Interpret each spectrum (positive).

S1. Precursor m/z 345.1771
86.061 789 = C4H8NO+
113.071 374 = C5H9N2O+
127.087 344 = C6H11N2O+
128.071 252 = C6H10NO2+
131.082 566 = C5H11N2O2+
145.097 282 = C6H13N2O2+
270.145 211 = C12H20N3O4+
285.156 1000 = C12H21N4O4+
303.167 364 = C12H23N4O5+
345.177 783 = precursor
-> Tentative: Rhodotorulic acid (C14H24N4O6, [M+H]+), CC(=O)N(O)CCCC1NC(=O)C(CCCN(O)C(C)=O)NC1=O, or a close isomer. Belongs to Organic acids and derivatives > Carboxylic acids and derivatives. Observed at 3.8 min.

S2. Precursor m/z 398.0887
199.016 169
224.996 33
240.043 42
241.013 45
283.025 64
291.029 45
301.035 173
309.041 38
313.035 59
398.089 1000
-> Unassigned. Observed at 3.9 min.

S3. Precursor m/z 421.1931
116.071 810 = C5H10NO2+
133.097 1000 = C5H13N2O2+
168.066 457 = C8H10NO3+
193.061 767 = C9H9N2O3+
201.087 572 = C8H13N2O4+
211.071 406 = C9H11N2O4+
243.098 464 = C10H15N2O5+
343.162 398 = C14H23N4O6+
361.173 482 = C14H25N4O7+
403.182 955 = C16H27N4O8+
-> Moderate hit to Schizokinen, N(CCCN(O)C(C)=O)C(=O)CC(O)(CC(=O)NCCCN(O)C(C)=O)C(=O)O; C16H28N4O9 as [M+H]+. The formula is firmer than the structure. Compound class: Lipids and lipid-like molecules / Fatty Acyls. Observed at 3.9 min.

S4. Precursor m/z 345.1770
86.061 856 = C4H8NO+
113.071 365 = C5H9N2O+
114.055 248 = C5H8NO2+
127.087 367 = C6H11N2O+
128.071 279 = C6H10NO2+
131.082 611 = C5H11N2O2+
145.097 321 = C6H13N2O2+
285.156 1000 = C12H21N4O4+
303.166 412 = C12H23N4O5+
345.177 786 = precursor
-> C14H24N4O6, [M+H]+: Rhodotorulic acid or an isomer (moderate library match). CC(=O)N(O)CCCC1NC(=O)C(CCCN(O)C(C)=O)NC1=O. Class: Carboxylic acids and derivatives. Observed at 3.9 min.

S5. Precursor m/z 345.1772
86.061 882 = C4H8NO+
113.071 363 = C5H9N2O+
114.055 225 = C5H8NO2+
127.087 390 = C6H11N2O+
128.071 287 = C6H10NO2+
131.082 554 = C5H11N2O2+
145.098 288 = C6H13N2O2+
285.156 1000 = C12H21N4O4+
303.167 455 = C12H23N4O5+
345.177 761 = precursor
-> [M+H]+ of C14H24N4O6. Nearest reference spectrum Rhodotorulic acid, CC(=O)N(O)CCCC1NC(=O)C(CCCN(O)C(C)=O)NC1=O; the fit is partial, so an isomer is as likely. Class: Organic acids and derivatives / Carboxylic acids and derivatives. Observed at 4.0 min.

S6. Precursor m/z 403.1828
116.071 117 = C5H10NO2+
178.050 131 = C9H8NO3+
193.061 1000 = C9H9N2O3+
211.071 398 = C9H11N2O4+
235.071 145
325.152 177
343.161 300 = C14H23N4O6+
361.172 493 = C14H25N4O7+
385.173 114 = C16H25N4O7+
403.182 693 = precursor
-> C16H27N4O8+; most likely C16H26N4O8 as [M+H]+. No structure assigned. Estimated probability 0.90. Observed at 4.0 min.
Possible structures (probability): 50% CC(=O)N(O)CCCNC(=O)CC1(O)CC(=O)N(CCCN(O)C(C)=O)C1=O as [M+H]+ | 25% Schizokinen, CC(=O)N(O)CCCNC(=O)CC(O)(CC(=O)NCCCN(O)C(C)=O)C(=O)O as [M+H-H2O]+ | 25% none of these

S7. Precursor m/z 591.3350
88.076 392 = C4H10NO+
170.081 285 = C8H12NO3+
187.108 885 = C8H15N2O3+
188.092 287 = C8H14NO4+
201.124 643 = C9H17N2O3+
269.113 383 = C12H17N2O5+
287.124 573 = C12H19N2O6+
305.219 468 = C13H29N4O4+
491.319 688 = C21H43N6O7+
591.335 1000 = precursor
-> Ion formula C25H47N6O10+; adduct and structure open. Likely class: Fatty Acyls. Estimated probability 0.97. Observed at 4.1 min.

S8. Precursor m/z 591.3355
88.076 383 = C4H10NO+
170.081 305 = C8H12NO3+
187.108 820 = C8H15N2O3+
188.092 274 = C8H14NO4+
201.124 588 = C9H17N2O3+
269.113 315 = C12H17N2O5+
287.124 604 = C12H19N2O6+
305.218 422 = C13H29N4O4+
491.319 677 = C21H43N6O7+
591.335 1000 = precursor
-> C25H47N6O10+; most likely C25H46N6O10 as [M+H]+. No structure assigned. Likely class: Fatty Acyls. Estimated probability 0.97. Observed at 4.1 min.
Possible structures for C25H46N6O10 [M+H]+ (probability): 17% NCCCCN(O)C(=O)CCC(O)=NCCCCCN(O)C(=O)CCC(O)=NCCCCN(O)C(=O)CCC(=O)O (in silico) | 83% none of these

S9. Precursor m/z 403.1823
116.071 118 = C5H10NO2+
178.050 126 = C9H8NO3+
193.061 1000 = C9H9N2O3+
211.071 376 = C9H11N2O4+
235.072 120
325.150 172 = C14H21N4O5+
343.161 350 = C14H23N4O6+
361.172 419 = C14H25N4O7+
385.172 114 = C16H25N4O7+
403.183 695 = precursor
-> Ion formula C16H27N4O8+; adduct and structure open. Estimated probability 1.00. Observed at 4.2 min.

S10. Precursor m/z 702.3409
86.061 1000 = C4H8NO+
127.087 298 = C6H11N2O+
128.071 529 = C6H10NO2+
131.082 854 = C5H11N2O2+
145.097 236 = C6H13N2O2+
173.092 411 = C7H13N2O3+
188.103 232 = C7H14N3O3+
287.135 263 = C11H19N4O5+
358.172 275
702.343 999 = precursor
-> C28H48N9O12+; most likely C28H47N9O12 as [M+H]+. No structure assigned. Likely class: Carboxylic acids and derivatives. Estimated probability 0.97. Observed at 4.2 min.
Possible structures for C28H47N9O12 [M+H]+ (probability): 15% CC(=O)N(O)CCCC1NC(=O)CNC(=O)CNC(=O)C(C)NC(=O)C(CCCN(O)C(C)=O)NC(=O)C(CCCN(O)C(C)=O)NC1=O (in silico) | 5% CC(=O)N(O)CCCC1N=C(O)CN=C(O)C(C)N=C(O)CN=C(O)C(CCCN(O)C(C)=O)N=C(O)C(CCCN(O)C(C)=O)N=C1O | 80% none of these

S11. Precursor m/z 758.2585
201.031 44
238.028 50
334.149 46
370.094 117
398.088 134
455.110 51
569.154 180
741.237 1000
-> No annotation. Observed at 4.2 min.

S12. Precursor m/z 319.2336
84.081 410 = C5H10N+
100.040 284 = C4H6NO2+
102.092 548 = C5H12NO+
119.118 138 = C5H15N2O+
138.091 75 = C8H12NO+
154.086 153 = C8H12NO2+
165.103 146 = C9H13N2O+
201.124 1000 = C9H17N2O3+
219.134 93 = C9H19N2O4+
319.234 630 = precursor
-> C14H31N4O4+; most likely C14H30N4O4 as [M+H]+. No structure assigned. Estimated probability 0.93. Observed at 4.2 min.
Possible structures for C14H30N4O4 [M+H]+ (probability): 17% NCCCCCN(O)C(=O)CCC(=O)NCCCCCNO (in silico) | 4% NCCCCCN(O)C(=O)CCC(=O)N(O)CCCCCN (in silico) | 79% none of these

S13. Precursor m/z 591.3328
84.081 209 = C5H10N+
88.076 411 = C4H10NO+
170.081 255 = C8H12NO3+
187.108 746 = C8H15N2O3+
201.124 594 = C9H17N2O3+
269.113 320
287.124 594 = C12H19N2O6+
305.218 417 = C13H29N4O4+
491.318 554 = C21H43N6O7+
591.335 1000 = precursor
-> C25H47N6O10+; most likely C25H46N6O10 as [M+H]+. No structure assigned. Likely class: Fatty Acyls. Estimated probability 0.97. Observed at 4.2 min.
Possible structures for C25H46N6O10 [M+H]+ (probability): 17% NCCCCN(O)C(=O)CCC(O)=NCCCCCN(O)C(=O)CCC(O)=NCCCCN(O)C(=O)CCC(=O)O (in silico) | 83% none of these

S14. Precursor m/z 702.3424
86.061 1000 = C4H8NO+
113.071 235 = C5H9N2O+
127.087 288 = C6H11N2O+
128.071 453 = C6H10NO2+
131.082 779 = C5H11N2O2+
173.092 337 = C7H13N2O3+
188.103 256 = C7H14N3O3+
358.172 251
530.258 224 = C21H36N7O9+
702.342 960 = precursor
-> C28H48N9O12+; most likely C28H47N9O12 as [M+H]+. No structure assigned. Likely class: Carboxylic acids and derivatives. Estimated probability 0.97. Observed at 4.3 min.
Possible structures for C28H47N9O12 [M+H]+ (probability): 15% CC(=O)N(O)CCCC1NC(=O)CNC(=O)CNC(=O)C(C)NC(=O)C(CCCN(O)C(C)=O)NC(=O)C(CCCN(O)C(C)=O)NC1=O (in silico) | 5% CC(=O)N(O)CCCC1N=C(O)CN=C(O)C(C)N=C(O)CN=C(O)C(CCCN(O)C(C)=O)N=C(O)C(CCCN(O)C(C)=O)N=C1O | 80% none of these

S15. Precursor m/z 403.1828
116.071 128 = C5H10NO2+
193.061 1000 = C9H9N2O3+
211.072 400 = C9H11N2O4+
235.071 132
246.109 130 = C9H16N3O5+
325.151 223 = C14H21N4O5+
343.162 339 = C14H23N4O6+
361.172 447 = C14H25N4O7+
385.172 130 = C16H25N4O7+
403.183 828 = precursor
-> C16H27N4O8+; most likely C16H26N4O8 as [M+H]+. No structure assigned. Estimated probability 0.90. Observed at 4.3 min.
Possible structures (probability): 50% CC(=O)N(O)CCCNC(=O)CC1(O)CC(=O)N(CCCN(O)C(C)=O)C1=O as [M+H]+ | 25% Schizokinen, CC(=O)N(O)CCCNC(=O)CC(O)(CC(=O)NCCCN(O)C(C)=O)C(=O)O as [M+H-H2O]+ | 25% none of these

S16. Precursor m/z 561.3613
84.081 307 = C5H10N+
100.040 97 = C4H6NO2+
102.092 209 = C5H12NO+
144.102 178 = C7H14NO2+ from *CCCCCN(O)C(C)=O
154.086 78 = C8H12NO2+
165.102 103 = C9H13N2O+
201.124 1000 = C9H17N2O3+
243.134 608 = C11H19N2O4+ from *C(=O)CCC(=O)NCCCCCN(O)C(C)=O
319.234 245 = C14H31N4O4+ from *N(O)CCCCCNC(=O)CCC(=O)N(O)CCCCCN
561.361 763 = precursor
-> Level 2: deferoxamine | C25H48N6O8 | [M+H]+ | CC(=O)N(O)CCCCCNC(=O)CCC(=O)N(O)CCCCCNC(=O)CCC(=O)N(O)CCCCCN. Compound class: Carboxylic acids and derivatives. Observed at 4.3 min.

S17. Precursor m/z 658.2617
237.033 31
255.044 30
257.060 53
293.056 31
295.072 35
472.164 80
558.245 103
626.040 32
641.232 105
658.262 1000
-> No confident match or formula. Observed at 4.3 min.

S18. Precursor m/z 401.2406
84.081 623 = C5H10N+
100.040 312 = C4H6NO2+
102.092 292 = C5H12NO+
138.092 101 = C8H12NO+
154.087 116 = C8H12NO2+
165.102 193 = C9H13N2O+
183.113 143 = C9H15N2O2+
201.124 1000 = C9H17N2O3+
283.128 92
401.240 526 = precursor
-> Ion formula C18H33N4O6+; adduct and structure open. Likely class: Macrolactams. Estimated probability 1.00. Observed at 4.3 min.

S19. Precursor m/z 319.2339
84.081 319 = C5H10N+
100.040 237 = C4H6NO2+
102.092 430 = C5H12NO+
119.118 141 = C5H15N2O+
137.107 60 = C8H13N2+
138.091 68 = C8H12NO+
154.086 135 = C8H12NO2+
165.102 125 = C9H13N2O+
201.124 1000 = C9H17N2O3+
319.234 670 = precursor
-> C14H31N4O4+; most likely C14H30N4O4 as [M+H]+. No structure assigned. Estimated probability 0.93. Observed at 4.4 min.
Possible structures for C14H30N4O4 [M+H]+ (probability): 17% NCCCCCN(O)C(=O)CCC(=O)NCCCCCNO (in silico) | 4% NCCCCCN(O)C(=O)CCC(=O)N(O)CCCCCN (in silico) | 79% none of these

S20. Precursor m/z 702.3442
86.061 886 = C4H8NO+
113.072 242 = C5H9N2O+
127.087 289 = C6H11N2O+
128.071 491 = C6H10NO2+
131.082 738 = C5H11N2O2+
173.093 301 = C7H13N2O3+
188.103 318 = C7H14N3O3+
230.114 220 = C9H16N3O4+
530.257 234 = C21H36N7O9+
702.342 1000 = precursor
-> C28H48N9O12+; most likely C28H47N9O12 as [M+H]+. No structure assigned. Likely class: Carboxylic acids and derivatives. Estimated probability 0.97. Observed at 4.4 min.
Possible structures for C28H47N9O12 [M+H]+ (probability): 15% CC(=O)N(O)CCCC1NC(=O)CNC(=O)CNC(=O)C(C)NC(=O)C(CCCN(O)C(C)=O)NC(=O)C(CCCN(O)C(C)=O)NC1=O (in silico) | 5% CC(=O)N(O)CCCC1N=C(O)CN=C(O)C(C)N=C(O)CN=C(O)C(CCCN(O)C(C)=O)N=C(O)C(CCCN(O)C(C)=O)N=C1O | 80% none of these

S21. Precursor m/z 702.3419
86.061 1000 = C4H8NO+
113.071 259 = C5H9N2O+
127.087 260 = C6H11N2O+
128.071 406 = C6H10NO2+
131.082 784 = C5H11N2O2+
173.092 344 = C7H13N2O3+
188.103 308 = C7H14N3O3+
345.177 259
530.256 254
702.343 933 = precursor
-> C28H48N9O12+; most likely C28H47N9O12 as [M+H]+. No structure assigned. Likely class: Carboxylic acids and derivatives. Estimated probability 0.97. Observed at 4.4 min.
Possible structures for C28H47N9O12 [M+H]+ (probability): 15% CC(=O)N(O)CCCC1NC(=O)CNC(=O)CNC(=O)C(C)NC(=O)C(CCCN(O)C(C)=O)NC(=O)C(CCCN(O)C(C)=O)NC1=O (in silico) | 5% CC(=O)N(O)CCCC1N=C(O)CN=C(O)C(C)N=C(O)CN=C(O)C(CCCN(O)C(C)=O)N=C(O)C(CCCN(O)C(C)=O)N=C1O | 80% none of these

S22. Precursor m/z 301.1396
84.081 791 = C5H10N+
100.040 478 = C4H6NO2+
101.024 174 = C4H5O3+
102.092 802 = C5H12NO+
154.086 228 = C8H12NO2+
165.102 323 = C9H13N2O+
184.097 632 = C9H14NO3+
201.123 1000 = C9H17N2O3+
283.129 511 = C13H19N2O5+
301.139 391 = precursor
-> Ion formula C13H21N2O6+; adduct and structure open. Estimated probability 0.99. Observed at 4.5 min.

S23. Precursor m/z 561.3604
84.081 271 = C5H10N+
100.040 105 = C4H6NO2+
102.092 218 = C5H12NO+
144.102 150 = C7H14NO2+ from *CCCCCN(O)C(C)=O
154.086 72 = C8H12NO2+
165.102 99 = C9H13N2O+
201.124 1000 = C9H17N2O3+
243.134 580 = C11H19N2O4+ from *C(=O)CCC(=O)NCCCCCN(O)C(C)=O
319.234 242 = C14H31N4O4+ from *N(O)CCCCCNC(=O)CCC(=O)N(O)CCCCCN
561.361 746 = precursor
-> [M+H]+, C25H48N6O8, CC(=O)N(O)CCCCCNC(=O)CCC(=O)N(O)CCCCCNC(=O)CCC(=O)N(O)CCCCCN, deferoxamine [level 2]. Compound class: Organic acids and derivatives > Carboxylic acids and derivatives. Observed at 4.5 min.

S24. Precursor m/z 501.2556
84.081 630 = C5H10N+
100.040 279 = C4H6NO2+
102.092 318 = C5H12NO+
154.086 177 = C8H12NO2+
165.102 294 = C9H13N2O+
183.113 141 = C9H15N2O2+
184.097 339 = C9H14NO3+
201.124 1000 = C9H17N2O3+
283.129 549 = C13H19N2O5+
301.140 928 = C13H21N2O6+
-> C22H37N4O9+; most likely C22H36N4O9 as [M+H]+. No structure assigned. Estimated probability 0.91. Observed at 4.5 min.
Possible structures for C22H36N4O9 [M+H]+ (probability): 16% O=C1CCC(=O)OC(=O)CCC(=O)N(O)CCCCCNC(=O)CCC(=O)N(O)CCCCCN1 (in silico) | 84% none of these

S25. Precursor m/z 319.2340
84.081 323 = C5H10N+
100.040 236 = C4H6NO2+
102.092 432 = C5H12NO+
119.118 146 = C5H15N2O+
137.108 63 = C8H13N2+
138.092 64 = C8H12NO+
154.086 129 = C8H12NO2+
165.102 125 = C9H13N2O+
201.124 1000 = C9H17N2O3+
319.234 725 = precursor
-> C14H31N4O4+; most likely C14H30N4O4 as [M+H]+. No structure assigned. Estimated probability 0.93. Observed at 4.5 min.
Possible structures for C14H30N4O4 [M+H]+ (probability): 17% NCCCCCN(O)C(=O)CCC(=O)NCCCCCNO (in silico) | 4% NCCCCCN(O)C(=O)CCC(=O)N(O)CCCCCN (in silico) | 79% none of these

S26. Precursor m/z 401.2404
84.081 625 = C5H10N+
100.040 278 = C4H6NO2+
102.092 262 = C5H12NO+
138.091 103 = C8H12NO+
154.087 176 = C8H12NO2+
165.102 172 = C9H13N2O+
183.113 141 = C9H15N2O2+
201.124 1000 = C9H17N2O3+
283.127 98
401.240 577 = precursor
-> Ion formula C18H33N4O6+; adduct and structure open. Likely class: Macrolactams. Estimated probability 1.00. Observed at 4.5 min.

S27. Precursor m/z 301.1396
84.081 816 = C5H10N+
100.040 510 = C4H6NO2+
101.024 174 = C4H5O3+
102.092 808 = C5H12NO+
154.086 247 = C8H12NO2+
165.102 318 = C9H13N2O+
184.097 608 = C9H14NO3+
201.123 1000 = C9H17N2O3+
283.129 512 = C13H19N2O5+
301.139 393 = precursor
-> Ion formula C13H21N2O6+; adduct and structure open. Estimated probability 0.99. Observed at 4.5 min.

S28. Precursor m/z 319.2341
84.081 341 = C5H10N+
100.040 230 = C4H6NO2+
102.092 417 = C5H12NO+
119.118 149 = C5H15N2O+
137.108 65 = C8H13N2+
138.092 65 = C8H12NO+
154.087 119 = C8H12NO2+
165.102 136 = C9H13N2O+
201.124 1000 = C9H17N2O3+
319.234 695 = precursor
-> C14H31N4O4+; most likely C14H30N4O4 as [M+H]+. No structure assigned. Estimated probability 0.93. Observed at 4.6 min.
Possible structures for C14H30N4O4 [M+H]+ (probability): 17% NCCCCCN(O)C(=O)CCC(=O)NCCCCCNO (in silico) | 4% NCCCCCN(O)C(=O)CCC(=O)N(O)CCCCCN (in silico) | 79% none of these

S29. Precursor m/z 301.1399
84.081 738 = C5H10N+
100.040 522 = C4H6NO2+
101.024 198 = C4H5O3+
102.092 772 = C5H12NO+
154.086 224 = C8H12NO2+
165.102 296 = C9H13N2O+
184.097 510 = C9H14NO3+
201.124 1000 = C9H17N2O3+
283.129 448 = C13H19N2O5+
301.140 331 = precursor
-> Ion formula C13H21N2O6+; adduct and structure open. Estimated probability 0.99. Observed at 4.6 min.

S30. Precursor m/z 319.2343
84.081 340 = C5H10N+
100.040 249 = C4H6NO2+
102.092 427 = C5H12NO+
119.118 142 = C5H15N2O+
137.108 55 = C8H13N2+
138.092 64 = C8H12NO+
154.086 138 = C8H12NO2+
165.103 128 = C9H13N2O+
201.124 1000 = C9H17N2O3+
319.234 732 = precursor
-> C14H31N4O4+; most likely C14H30N4O4 as [M+H]+. No structure assigned. Estimated probability 0.93. Observed at 4.7 min.
Possible structures for C14H30N4O4 [M+H]+ (probability): 17% NCCCCCN(O)C(=O)CCC(=O)NCCCCCNO (in silico) | 4% NCCCCCN(O)C(=O)CCC(=O)N(O)CCCCCN (in silico) | 79% none of these

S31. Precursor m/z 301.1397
84.081 700 = C5H10N+
100.040 491 = C4H6NO2+
101.024 183 = C4H5O3+
102.092 565 = C5H12NO+
154.086 223 = C8H12NO2+
165.102 369 = C9H13N2O+
184.097 367 = C9H14NO3+
201.124 1000 = C9H17N2O3+
283.129 481 = C13H19N2O5+
301.138 221 = precursor
-> Ion formula C13H21N2O6+; adduct and structure open. Estimated probability 0.99. Observed at 4.7 min.

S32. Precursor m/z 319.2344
84.081 373 = C5H10N+
100.040 277 = C4H6NO2+
102.092 435 = C5H12NO+
119.118 141 = C5H15N2O+
137.108 66 = C8H13N2+
138.092 60 = C8H12NO+
154.086 114 = C8H12NO2+
165.102 135 = C9H13N2O+
201.124 1000 = C9H17N2O3+
319.234 623 = precursor
-> C14H31N4O4+; most likely C14H30N4O4 as [M+H]+. No structure assigned. Estimated probability 0.93. Observed at 4.8 min.
Possible structures for C14H30N4O4 [M+H]+ (probability): 17% NCCCCCN(O)C(=O)CCC(=O)NCCCCCNO (in silico) | 4% NCCCCCN(O)C(=O)CCC(=O)N(O)CCCCCN (in silico) | 79% none of these

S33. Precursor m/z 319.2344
84.081 354 = C5H10N+
100.040 246 = C4H6NO2+
102.092 475 = C5H12NO+
112.040 61 = C5H6NO2+
119.118 161 = C5H15N2O+
138.092 65 = C8H12NO+
154.086 115 = C8H12NO2+
165.102 129 = C9H13N2O+
201.124 1000 = C9H17N2O3+
319.234 819 = precursor
-> C14H31N4O4+; most likely C14H30N4O4 as [M+H]+. No structure assigned. Estimated probability 0.92. Observed at 4.8 min.
Possible structures for C14H30N4O4 [M+H]+ (probability): 17% NCCCCCN(O)C(=O)CCC(=O)NCCCCCNO (in silico) | 4% NCCCCCN(O)C(=O)CCC(=O)N(O)CCCCCN (in silico) | 79% none of these

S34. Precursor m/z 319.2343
84.081 375 = C5H10N+
100.040 220 = C4H6NO2+
102.092 426 = C5H12NO+
119.118 136 = C5H15N2O+
154.086 140 = C8H12NO2+
160.134 78 = C8H18NO2+
165.103 130 = C9H13N2O+
201.123 1000 = C9H17N2O3+
272.786 81
319.234 640 = precursor
-> C14H31N4O4+; most likely C14H30N4O4 as [M+H]+. No structure assigned. Estimated probability 0.92. Observed at 4.9 min.
Possible structures for C14H30N4O4 [M+H]+ (probability): 17% NCCCCCN(O)C(=O)CCC(=O)NCCCCCNO (in silico) | 4% NCCCCCN(O)C(=O)CCC(=O)N(O)CCCCCN (in silico) | 79% none of these

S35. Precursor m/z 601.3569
84.081 580 = C5H10N+
100.040 299 = C4H6NO2+
102.092 281 = C5H12NO+
154.087 202 = C8H12NO2+
165.103 218 = C9H13N2O+
166.087 132 = C9H12NO2+
183.113 199 = C9H15N2O2+
201.124 1000 = C9H17N2O3+
401.240 521 = C18H33N4O6+
601.356 653 = precursor
-> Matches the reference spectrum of deferrioxamine E. Formula C27H48N6O9, ion [M+H]+, structure O=C1CCC(=O)N(O)CCCCCNC(=O)CCC(=O)N(O)CCCCCNC(=O)CCC(=O)N(O)CCCCCN1. Class: Phenylpropanoids and polyketides / Macrolactams. Observed at 5.2 min.

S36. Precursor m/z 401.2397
84.081 580 = C5H10N+
100.040 308 = C4H6NO2+
102.092 274 = C5H12NO+
138.091 82 = C8H12NO+
154.086 162 = C8H12NO2+
165.102 188 = C9H13N2O+
166.087 92 = C9H12NO2+
183.113 157 = C9H15N2O2+
201.124 1000 = C9H17N2O3+
401.240 570 = precursor
-> Ion formula C18H33N4O6+; adduct and structure open. Likely class: Macrolactams. Estimated probability 1.00. Observed at 5.2 min.

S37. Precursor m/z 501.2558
84.081 393 = C5H10N+
100.040 175 = C4H6NO2+
102.092 176 = C5H12NO+
154.087 101 = C8H12NO2+
165.102 198 = C9H13N2O+
183.113 75 = C9H15N2O2+
184.097 233 = C9H14NO3+
201.124 695 = C9H17N2O3+
283.129 461 = C13H19N2O5+
301.140 1000 = C13H21N2O6+
-> C22H37N4O9+; most likely C22H36N4O9 as [M+H]+. No structure assigned. Estimated probability 0.91. Observed at 5.2 min.
Possible structures for C22H36N4O9 [M+H]+ (probability): 16% O=C1CCC(=O)OC(=O)CCC(=O)N(O)CCCCCNC(=O)CCC(=O)N(O)CCCCCN1 (in silico) | 84% none of these

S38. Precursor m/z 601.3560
84.081 590 = C5H10N+
100.040 302 = C4H6NO2+
102.092 249 = C5H12NO+
154.086 169 = C8H12NO2+
165.102 202 = C9H13N2O+
166.086 146 = C9H12NO2+
183.113 201 = C9H15N2O2+
201.123 1000 = C9H17N2O3+
401.239 500 = C18H33N4O6+
601.356 669 = precursor
-> [M+H]+, C27H48N6O9, O=C1CCC(=O)N(O)CCCCCNC(=O)CCC(=O)N(O)CCCCCNC(=O)CCC(=O)N(O)CCCCCN1, deferrioxamine E [level 2]. Compound class: Phenylpropanoids and polyketides > Macrolactams. Observed at 5.3 min.

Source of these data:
Instrument: Q Exactive
This injection: dose: 100 uM iron; run type: standard; material: siderophore standard mixture
Dataset: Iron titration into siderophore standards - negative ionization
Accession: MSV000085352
